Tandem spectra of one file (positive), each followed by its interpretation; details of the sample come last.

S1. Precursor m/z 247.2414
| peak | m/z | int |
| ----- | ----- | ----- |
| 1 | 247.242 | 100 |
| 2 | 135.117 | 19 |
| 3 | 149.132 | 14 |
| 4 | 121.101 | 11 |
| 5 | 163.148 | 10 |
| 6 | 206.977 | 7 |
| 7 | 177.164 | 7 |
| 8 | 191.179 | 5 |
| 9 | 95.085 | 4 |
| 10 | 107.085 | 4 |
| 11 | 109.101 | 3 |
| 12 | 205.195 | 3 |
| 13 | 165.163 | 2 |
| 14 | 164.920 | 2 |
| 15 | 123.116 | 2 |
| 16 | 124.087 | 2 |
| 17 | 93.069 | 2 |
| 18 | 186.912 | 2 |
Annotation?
Ion formula C18H31+; adduct and structure open. Retention time: 36.4 min.

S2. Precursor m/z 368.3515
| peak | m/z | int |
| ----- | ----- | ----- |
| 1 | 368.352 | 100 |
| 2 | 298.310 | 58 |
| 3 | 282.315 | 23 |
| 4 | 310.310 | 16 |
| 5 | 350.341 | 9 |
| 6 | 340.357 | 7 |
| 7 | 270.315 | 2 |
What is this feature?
Ion formula C23H46NO2+; adduct and structure open. Retention time: 33.6 min.

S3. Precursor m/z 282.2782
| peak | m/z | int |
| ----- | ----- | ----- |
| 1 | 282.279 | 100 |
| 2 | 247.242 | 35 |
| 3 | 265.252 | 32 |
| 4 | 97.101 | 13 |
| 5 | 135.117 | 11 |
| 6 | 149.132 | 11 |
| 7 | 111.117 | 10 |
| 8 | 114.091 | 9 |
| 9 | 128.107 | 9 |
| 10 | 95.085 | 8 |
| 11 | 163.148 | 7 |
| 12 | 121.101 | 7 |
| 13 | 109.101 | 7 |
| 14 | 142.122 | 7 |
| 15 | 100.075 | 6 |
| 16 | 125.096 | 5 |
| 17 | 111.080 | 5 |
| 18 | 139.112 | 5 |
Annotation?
Fragment formulas: 265.252 C18H33O+, 247.242 C18H31+, 149.132 C11H17+, 135.117 C10H15+, 111.117 C8H15+, 97.101 C7H13+. [M+H]+ of FA 18:1 amide, C18H35NO; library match, given at the level the spectrum supports. Retention time: 32.3 min.

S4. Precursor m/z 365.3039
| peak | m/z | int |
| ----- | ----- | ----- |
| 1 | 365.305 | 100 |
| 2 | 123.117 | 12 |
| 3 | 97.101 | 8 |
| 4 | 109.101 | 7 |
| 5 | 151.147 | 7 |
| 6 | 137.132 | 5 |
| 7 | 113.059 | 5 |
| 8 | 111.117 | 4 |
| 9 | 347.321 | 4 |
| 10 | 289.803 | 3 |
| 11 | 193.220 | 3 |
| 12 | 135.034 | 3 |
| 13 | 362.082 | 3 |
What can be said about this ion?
Ion formula C23H41O3+; adduct and structure open. Retention time: 34.3 min.

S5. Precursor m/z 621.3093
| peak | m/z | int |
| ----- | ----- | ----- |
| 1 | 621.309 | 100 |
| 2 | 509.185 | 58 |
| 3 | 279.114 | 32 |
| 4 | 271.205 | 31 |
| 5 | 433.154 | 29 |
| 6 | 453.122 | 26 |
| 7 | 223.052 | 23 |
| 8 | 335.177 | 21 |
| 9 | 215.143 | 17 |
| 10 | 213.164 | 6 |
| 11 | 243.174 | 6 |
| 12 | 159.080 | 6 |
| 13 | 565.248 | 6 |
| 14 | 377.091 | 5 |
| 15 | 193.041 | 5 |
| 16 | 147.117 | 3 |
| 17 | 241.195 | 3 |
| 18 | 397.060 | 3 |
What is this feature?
Likely formula C33H50O7P2 ([M+H]+, ion C33H51O7P2+). Class: Benzene and substituted derivatives. Retention time: 38.6 min.
Candidates for C33H50O7P2 [M+H]+, with the chance of each: 0.30 CC(C)(C)c1ccc(OP2OCC3(CO2)COP(=O)(Oc2ccc(C(C)(C)C)cc2C(C)(C)C)OC3)c(C(C)(C)C)c1; 0.04 CC(C)(C)c1ccc(OP2(=O)OCC3(CO2)COP(=O)(c2ccc(C(C)(C)C)cc2C(C)(C)C)OC3)c(C(C)(C)C)c1 (in silico); 0.66 none of these

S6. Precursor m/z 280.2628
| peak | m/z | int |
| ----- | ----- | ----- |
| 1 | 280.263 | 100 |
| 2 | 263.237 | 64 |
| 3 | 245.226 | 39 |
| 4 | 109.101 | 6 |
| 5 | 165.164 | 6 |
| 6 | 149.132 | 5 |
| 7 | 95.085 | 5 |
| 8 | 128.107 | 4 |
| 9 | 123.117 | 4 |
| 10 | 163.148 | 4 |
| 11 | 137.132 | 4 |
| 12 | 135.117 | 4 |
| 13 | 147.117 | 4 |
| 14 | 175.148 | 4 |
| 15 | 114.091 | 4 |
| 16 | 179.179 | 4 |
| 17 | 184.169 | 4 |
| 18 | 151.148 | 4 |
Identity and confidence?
Main product ions: 263.237 C18H31O+, 245.226 C18H29+, 109.101 C8H13+. Ion formula C18H34NO+; adduct and structure open. Retention time: 39.3 min.

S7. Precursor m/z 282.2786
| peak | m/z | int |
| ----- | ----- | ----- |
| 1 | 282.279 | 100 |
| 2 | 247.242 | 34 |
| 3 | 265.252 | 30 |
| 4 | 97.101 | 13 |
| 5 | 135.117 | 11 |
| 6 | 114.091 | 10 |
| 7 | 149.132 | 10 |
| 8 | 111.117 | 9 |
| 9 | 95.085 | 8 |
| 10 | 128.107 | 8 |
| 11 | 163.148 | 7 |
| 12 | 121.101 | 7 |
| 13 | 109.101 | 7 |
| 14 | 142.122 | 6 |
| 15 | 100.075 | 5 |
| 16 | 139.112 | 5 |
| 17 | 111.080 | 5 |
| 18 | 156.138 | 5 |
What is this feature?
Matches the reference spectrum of FA 18:1 amide: C18H35NO, ion [M+H]+. Double-bond position and branching are not determined. Retention time: 34.4 min.

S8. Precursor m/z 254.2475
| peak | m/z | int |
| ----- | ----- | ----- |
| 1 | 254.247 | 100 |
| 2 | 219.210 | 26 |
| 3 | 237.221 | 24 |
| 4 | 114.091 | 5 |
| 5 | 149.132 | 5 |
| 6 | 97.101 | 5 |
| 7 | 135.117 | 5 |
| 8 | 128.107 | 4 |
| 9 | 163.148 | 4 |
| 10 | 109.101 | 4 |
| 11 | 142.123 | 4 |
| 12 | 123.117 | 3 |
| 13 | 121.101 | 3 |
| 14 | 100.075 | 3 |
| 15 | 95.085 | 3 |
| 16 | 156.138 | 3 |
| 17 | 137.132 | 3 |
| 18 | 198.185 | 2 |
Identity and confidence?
Likely formula C16H31NO ([M+H]+, ion C16H32NO+). Class: Fatty Acyls. Retention time: 32.7 min.

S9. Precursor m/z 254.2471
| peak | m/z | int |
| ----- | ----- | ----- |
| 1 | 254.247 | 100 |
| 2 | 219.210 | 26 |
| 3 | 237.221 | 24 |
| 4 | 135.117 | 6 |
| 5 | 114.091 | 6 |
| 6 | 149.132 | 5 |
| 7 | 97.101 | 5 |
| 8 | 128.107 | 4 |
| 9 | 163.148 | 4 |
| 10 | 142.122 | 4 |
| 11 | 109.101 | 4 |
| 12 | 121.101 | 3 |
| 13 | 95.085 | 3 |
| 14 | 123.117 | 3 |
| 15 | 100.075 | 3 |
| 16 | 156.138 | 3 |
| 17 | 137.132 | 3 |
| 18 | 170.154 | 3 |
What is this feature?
Main product ions: 237.221 C16H29O+, 219.210 C16H27+, 135.117 C10H15+, 114.091 C6H12NO+. Likely formula C16H31NO ([M+H]+, ion C16H32NO+). Retention time: 37.8 min.

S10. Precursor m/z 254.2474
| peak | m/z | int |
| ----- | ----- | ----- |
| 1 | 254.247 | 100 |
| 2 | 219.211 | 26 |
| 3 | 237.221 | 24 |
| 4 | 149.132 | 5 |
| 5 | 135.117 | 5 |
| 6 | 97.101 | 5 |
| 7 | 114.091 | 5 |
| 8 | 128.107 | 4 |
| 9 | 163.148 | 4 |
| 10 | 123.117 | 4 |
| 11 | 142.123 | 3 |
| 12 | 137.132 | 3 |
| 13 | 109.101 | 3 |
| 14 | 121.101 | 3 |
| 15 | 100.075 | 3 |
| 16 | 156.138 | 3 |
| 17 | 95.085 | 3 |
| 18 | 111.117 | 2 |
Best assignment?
Likely formula C16H31NO ([M+H]+, ion C16H32NO+). Class: Fatty Acyls. Retention time: 34.7 min.

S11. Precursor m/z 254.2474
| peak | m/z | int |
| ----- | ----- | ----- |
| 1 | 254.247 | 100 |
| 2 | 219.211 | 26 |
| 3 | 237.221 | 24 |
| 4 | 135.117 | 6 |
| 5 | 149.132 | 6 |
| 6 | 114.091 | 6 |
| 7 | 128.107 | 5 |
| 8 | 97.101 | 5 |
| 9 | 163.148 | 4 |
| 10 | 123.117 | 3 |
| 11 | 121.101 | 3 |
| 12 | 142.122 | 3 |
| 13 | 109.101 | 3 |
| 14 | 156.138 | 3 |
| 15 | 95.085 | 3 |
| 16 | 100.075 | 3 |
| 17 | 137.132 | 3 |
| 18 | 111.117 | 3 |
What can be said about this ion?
Likely formula C16H31NO ([M+H]+, ion C16H32NO+). Class: Fatty Acyls. Retention time: 33.7 min.

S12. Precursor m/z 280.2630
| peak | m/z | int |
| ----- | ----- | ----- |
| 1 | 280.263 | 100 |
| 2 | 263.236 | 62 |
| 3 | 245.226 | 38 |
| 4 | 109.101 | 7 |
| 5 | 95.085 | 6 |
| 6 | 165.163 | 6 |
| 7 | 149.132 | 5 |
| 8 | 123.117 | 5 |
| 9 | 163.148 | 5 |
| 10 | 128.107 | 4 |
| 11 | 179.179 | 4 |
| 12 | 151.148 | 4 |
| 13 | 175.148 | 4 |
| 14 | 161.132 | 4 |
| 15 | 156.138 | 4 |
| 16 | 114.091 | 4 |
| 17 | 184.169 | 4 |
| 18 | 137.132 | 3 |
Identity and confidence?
Main product ions: 263.236 C18H31O+, 245.226 C18H29+, 109.101 C8H13+. Ion formula C18H34NO+; adduct and structure open. Retention time: 34.4 min.

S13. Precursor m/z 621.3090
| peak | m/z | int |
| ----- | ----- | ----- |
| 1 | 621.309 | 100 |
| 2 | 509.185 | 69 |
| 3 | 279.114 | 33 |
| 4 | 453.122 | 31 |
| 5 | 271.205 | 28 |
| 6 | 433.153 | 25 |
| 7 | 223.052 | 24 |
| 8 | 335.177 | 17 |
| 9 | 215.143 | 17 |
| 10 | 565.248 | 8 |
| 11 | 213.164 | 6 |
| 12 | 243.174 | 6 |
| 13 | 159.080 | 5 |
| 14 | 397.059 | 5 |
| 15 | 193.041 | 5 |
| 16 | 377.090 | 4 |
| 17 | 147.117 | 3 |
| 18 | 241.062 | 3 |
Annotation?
Assigned ions: 509.185 C25H35O7P2+, 279.114 C15H20O3P+. Likely formula C33H50O7P2 ([M+H]+, ion C33H51O7P2+). Retention time: 37.6 min.
Candidates for C33H50O7P2 [M+H]+, with the chance of each: 0.30 CC(C)(C)c1ccc(OP2OCC3(CO2)COP(=O)(Oc2ccc(C(C)(C)C)cc2C(C)(C)C)OC3)c(C(C)(C)C)c1; 0.04 CC(C)(C)c1ccc(OP2(=O)OCC3(CO2)COP(=O)(c2ccc(C(C)(C)C)cc2C(C)(C)C)OC3)c(C(C)(C)C)c1 (in silico); 0.66 none of these

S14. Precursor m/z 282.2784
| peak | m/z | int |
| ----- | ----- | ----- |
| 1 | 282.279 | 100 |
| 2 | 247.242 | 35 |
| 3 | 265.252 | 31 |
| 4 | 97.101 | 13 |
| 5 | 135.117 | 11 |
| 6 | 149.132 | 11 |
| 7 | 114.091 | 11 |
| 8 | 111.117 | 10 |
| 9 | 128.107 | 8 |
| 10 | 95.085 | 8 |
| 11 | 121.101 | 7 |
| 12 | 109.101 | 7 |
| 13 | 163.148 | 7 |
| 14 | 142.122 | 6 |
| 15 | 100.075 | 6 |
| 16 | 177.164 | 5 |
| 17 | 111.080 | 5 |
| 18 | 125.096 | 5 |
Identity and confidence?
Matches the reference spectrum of FA 18:1 amide: C18H35NO, ion [M+H]+. Double-bond position and branching are not determined. Retention time: 37.5 min.

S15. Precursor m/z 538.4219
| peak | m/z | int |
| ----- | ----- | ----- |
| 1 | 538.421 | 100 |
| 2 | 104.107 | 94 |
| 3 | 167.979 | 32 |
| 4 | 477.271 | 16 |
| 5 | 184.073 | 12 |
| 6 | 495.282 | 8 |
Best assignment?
Likely formula C28H60NO6P ([M+H]+, ion C28H61NO6P+). Retention time: 32.7 min.

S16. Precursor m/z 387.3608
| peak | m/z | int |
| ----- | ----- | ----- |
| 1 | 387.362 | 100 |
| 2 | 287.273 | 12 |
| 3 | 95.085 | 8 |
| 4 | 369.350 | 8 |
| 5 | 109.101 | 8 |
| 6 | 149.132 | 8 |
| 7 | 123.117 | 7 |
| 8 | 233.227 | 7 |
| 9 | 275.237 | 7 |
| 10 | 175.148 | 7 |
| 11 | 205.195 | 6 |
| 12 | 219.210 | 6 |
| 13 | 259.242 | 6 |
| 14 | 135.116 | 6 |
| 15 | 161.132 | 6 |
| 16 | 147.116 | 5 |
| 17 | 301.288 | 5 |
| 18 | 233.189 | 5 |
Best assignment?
Fragments: 369.350 C27H45+, 287.273 C21H35+, 109.101 C8H13+, 95.085 C7H11+. Ion formula C27H47O+; adduct and structure open. Retention time: 35.3 min.

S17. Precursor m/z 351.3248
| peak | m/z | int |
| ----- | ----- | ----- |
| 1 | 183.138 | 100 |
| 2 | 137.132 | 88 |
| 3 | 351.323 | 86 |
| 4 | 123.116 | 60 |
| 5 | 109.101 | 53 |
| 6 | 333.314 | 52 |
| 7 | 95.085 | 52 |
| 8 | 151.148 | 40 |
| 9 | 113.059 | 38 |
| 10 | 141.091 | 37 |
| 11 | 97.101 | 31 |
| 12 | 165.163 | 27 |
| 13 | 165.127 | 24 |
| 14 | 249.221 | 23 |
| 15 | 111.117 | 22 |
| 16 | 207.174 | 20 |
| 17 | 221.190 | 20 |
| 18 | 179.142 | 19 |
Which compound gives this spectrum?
Fragments: 183.138 C11H19O2+, 137.132 C10H17+. Ion formula C23H43O2+; adduct and structure open. Retention time: 33.6 min.

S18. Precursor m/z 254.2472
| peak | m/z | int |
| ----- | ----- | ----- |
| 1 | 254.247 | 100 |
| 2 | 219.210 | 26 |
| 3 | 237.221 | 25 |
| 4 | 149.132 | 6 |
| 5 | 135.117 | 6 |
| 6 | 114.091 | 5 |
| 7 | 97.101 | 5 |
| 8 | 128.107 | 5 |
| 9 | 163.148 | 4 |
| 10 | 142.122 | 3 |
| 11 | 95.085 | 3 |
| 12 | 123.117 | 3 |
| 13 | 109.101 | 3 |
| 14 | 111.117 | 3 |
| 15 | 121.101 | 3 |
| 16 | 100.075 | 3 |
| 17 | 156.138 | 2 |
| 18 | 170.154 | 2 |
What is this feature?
Assigned ions: 237.221 C16H29O+, 219.210 C16H27+. Likely formula C16H31NO ([M+H]+, ion C16H32NO+). Class: Fatty Acyls. Retention time: 35.7 min.

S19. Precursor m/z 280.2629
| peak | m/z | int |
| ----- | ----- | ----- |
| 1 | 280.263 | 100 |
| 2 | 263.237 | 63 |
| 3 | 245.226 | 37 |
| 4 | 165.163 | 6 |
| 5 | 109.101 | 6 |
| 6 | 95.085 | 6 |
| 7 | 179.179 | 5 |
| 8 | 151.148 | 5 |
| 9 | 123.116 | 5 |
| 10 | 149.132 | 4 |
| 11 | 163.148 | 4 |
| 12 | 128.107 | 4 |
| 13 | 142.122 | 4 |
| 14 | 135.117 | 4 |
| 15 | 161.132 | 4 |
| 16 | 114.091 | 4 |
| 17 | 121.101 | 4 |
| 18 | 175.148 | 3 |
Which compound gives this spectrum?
Peaks explained: 263.237 C18H31O+, 245.226 C18H29+, 165.163 C12H21+. Ion formula C18H34NO+; adduct and structure open. Retention time: 35.5 min.

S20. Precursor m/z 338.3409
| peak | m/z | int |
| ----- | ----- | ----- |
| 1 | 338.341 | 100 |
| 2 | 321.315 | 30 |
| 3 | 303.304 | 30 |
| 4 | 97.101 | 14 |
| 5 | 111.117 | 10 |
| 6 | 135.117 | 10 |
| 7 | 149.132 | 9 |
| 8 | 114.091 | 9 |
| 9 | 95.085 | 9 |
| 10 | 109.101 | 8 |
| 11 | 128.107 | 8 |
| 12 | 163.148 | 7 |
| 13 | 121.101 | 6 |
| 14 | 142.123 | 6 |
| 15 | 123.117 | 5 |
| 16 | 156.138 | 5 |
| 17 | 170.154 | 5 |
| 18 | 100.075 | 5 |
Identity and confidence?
Lipid FA 22:1 amide (C22H43NO, [M+H]+), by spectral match. The chain is known only by its carbons and double bonds. Retention time: 39.4 min.

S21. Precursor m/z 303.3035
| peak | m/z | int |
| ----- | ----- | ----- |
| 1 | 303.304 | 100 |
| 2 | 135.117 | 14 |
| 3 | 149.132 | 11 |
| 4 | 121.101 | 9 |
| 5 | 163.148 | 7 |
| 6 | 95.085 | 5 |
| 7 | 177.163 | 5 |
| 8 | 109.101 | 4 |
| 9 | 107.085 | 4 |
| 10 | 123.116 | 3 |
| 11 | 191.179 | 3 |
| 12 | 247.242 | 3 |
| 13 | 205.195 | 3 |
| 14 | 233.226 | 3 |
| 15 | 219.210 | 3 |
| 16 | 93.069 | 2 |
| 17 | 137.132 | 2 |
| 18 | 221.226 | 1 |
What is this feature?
Ion formula C22H39+; adduct and structure open. Retention time: 37.8 min.

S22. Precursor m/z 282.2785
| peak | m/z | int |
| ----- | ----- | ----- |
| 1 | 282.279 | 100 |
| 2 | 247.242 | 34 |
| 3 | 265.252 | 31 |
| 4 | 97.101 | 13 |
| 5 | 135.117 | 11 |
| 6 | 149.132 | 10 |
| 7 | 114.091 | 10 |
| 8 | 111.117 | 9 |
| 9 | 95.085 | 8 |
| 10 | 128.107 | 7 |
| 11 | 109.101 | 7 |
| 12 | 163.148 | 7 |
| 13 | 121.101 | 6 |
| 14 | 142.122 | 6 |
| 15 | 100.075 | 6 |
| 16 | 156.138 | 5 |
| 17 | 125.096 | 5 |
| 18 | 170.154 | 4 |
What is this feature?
Lipid FA 18:1 amide (C18H35NO, [M+H]+), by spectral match. Retention time: 33.3 min.

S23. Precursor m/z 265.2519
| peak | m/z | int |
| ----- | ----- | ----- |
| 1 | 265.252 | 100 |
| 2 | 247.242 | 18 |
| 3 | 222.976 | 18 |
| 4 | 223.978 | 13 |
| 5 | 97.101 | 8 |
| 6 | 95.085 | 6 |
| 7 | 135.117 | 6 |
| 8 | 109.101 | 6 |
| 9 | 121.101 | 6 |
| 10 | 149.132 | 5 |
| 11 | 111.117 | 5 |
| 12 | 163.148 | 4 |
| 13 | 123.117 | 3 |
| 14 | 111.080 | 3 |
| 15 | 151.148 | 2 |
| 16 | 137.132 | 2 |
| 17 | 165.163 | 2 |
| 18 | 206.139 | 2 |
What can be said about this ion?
Ion formula C18H33O+; adduct and structure open. Retention time: 38.4 min.

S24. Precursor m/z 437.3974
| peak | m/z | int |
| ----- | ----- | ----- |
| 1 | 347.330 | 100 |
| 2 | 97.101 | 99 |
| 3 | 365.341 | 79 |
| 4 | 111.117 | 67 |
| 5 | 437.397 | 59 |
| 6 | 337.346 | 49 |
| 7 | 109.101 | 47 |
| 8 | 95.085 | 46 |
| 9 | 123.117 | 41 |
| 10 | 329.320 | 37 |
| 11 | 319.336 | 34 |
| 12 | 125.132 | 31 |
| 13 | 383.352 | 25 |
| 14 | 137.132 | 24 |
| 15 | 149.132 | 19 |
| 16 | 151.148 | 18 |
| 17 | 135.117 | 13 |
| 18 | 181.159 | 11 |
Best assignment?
Main product ions: 365.341 C24H45O2+, 347.330 C24H43O+, 97.101 C7H13+. Ion formula probably C28H53O3+. Retention time: 36.2 min.

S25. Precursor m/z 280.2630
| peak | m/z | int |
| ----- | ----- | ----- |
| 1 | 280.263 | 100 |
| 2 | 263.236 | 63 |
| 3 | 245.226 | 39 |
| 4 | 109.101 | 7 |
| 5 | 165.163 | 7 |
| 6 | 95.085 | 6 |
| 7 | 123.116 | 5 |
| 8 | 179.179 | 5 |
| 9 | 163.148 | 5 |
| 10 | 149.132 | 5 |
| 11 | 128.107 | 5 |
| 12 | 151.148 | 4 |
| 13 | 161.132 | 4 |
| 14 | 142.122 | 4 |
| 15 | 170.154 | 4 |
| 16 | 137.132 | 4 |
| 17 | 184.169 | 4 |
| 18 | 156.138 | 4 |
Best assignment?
Assigned ions: 263.236 C18H31O+, 245.226 C18H29+. Ion formula C18H34NO+; adduct and structure open. Retention time: 38.1 min.

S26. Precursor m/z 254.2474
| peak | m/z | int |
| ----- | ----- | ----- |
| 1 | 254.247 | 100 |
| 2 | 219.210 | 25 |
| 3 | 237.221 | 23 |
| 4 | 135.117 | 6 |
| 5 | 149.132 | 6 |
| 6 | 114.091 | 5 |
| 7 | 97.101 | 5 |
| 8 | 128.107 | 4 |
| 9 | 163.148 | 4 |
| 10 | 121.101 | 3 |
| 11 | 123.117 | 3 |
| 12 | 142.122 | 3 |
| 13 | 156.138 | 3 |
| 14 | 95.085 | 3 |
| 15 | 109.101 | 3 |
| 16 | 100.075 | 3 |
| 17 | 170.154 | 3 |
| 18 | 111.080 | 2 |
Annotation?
Assigned ions: 237.221 C16H29O+, 219.210 C16H27+, 135.117 C10H15+. Likely formula C16H31NO ([M+H]+, ion C16H32NO+). Retention time: 38.8 min.

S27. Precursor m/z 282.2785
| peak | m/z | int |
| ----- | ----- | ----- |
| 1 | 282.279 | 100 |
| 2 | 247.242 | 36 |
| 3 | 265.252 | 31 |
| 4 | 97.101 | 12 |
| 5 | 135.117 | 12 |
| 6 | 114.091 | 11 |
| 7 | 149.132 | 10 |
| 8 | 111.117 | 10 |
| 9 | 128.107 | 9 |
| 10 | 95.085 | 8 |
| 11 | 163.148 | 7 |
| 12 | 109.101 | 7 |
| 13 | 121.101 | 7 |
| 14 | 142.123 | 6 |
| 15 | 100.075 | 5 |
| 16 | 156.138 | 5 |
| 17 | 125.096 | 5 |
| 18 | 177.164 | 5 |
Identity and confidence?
Neutral losses: H3N (ammonia) to 265.252. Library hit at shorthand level: FA 18:1 amide | C18H35NO | [M+H]+. The chain is known only by its carbons and double bonds. Retention time: 36.4 min.

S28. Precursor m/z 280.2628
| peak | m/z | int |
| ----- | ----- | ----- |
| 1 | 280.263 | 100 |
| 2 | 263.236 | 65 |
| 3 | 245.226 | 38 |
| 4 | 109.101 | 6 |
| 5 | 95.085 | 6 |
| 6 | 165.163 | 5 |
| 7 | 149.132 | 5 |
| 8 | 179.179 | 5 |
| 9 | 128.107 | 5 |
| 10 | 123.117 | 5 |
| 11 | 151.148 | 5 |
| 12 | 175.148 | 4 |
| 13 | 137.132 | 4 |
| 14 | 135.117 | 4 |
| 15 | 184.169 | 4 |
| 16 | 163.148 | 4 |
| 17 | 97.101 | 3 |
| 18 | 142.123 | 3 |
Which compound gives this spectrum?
Ion formula C18H34NO+; adduct and structure open. Retention time: 36.5 min.

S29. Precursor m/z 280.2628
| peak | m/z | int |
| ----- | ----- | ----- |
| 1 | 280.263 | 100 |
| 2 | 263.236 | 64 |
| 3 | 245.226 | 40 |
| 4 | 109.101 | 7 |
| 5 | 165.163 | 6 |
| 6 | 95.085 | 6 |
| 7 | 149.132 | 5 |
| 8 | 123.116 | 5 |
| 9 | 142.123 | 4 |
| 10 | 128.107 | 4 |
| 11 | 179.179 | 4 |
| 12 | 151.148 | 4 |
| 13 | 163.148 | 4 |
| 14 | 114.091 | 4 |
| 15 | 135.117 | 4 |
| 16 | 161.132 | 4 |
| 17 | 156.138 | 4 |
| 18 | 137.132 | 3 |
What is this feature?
Ion formula C18H34NO+; adduct and structure open. Retention time: 33.4 min.

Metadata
Organism: Homo sapiens
Instrument: LTQ Orbitrap Velos
Run details: treatment: MERS-CoV delta16 mutant infection; material: Calu-3 2B4 cells; time: 12 hours; method: lipidomics, positive mode
Dataset: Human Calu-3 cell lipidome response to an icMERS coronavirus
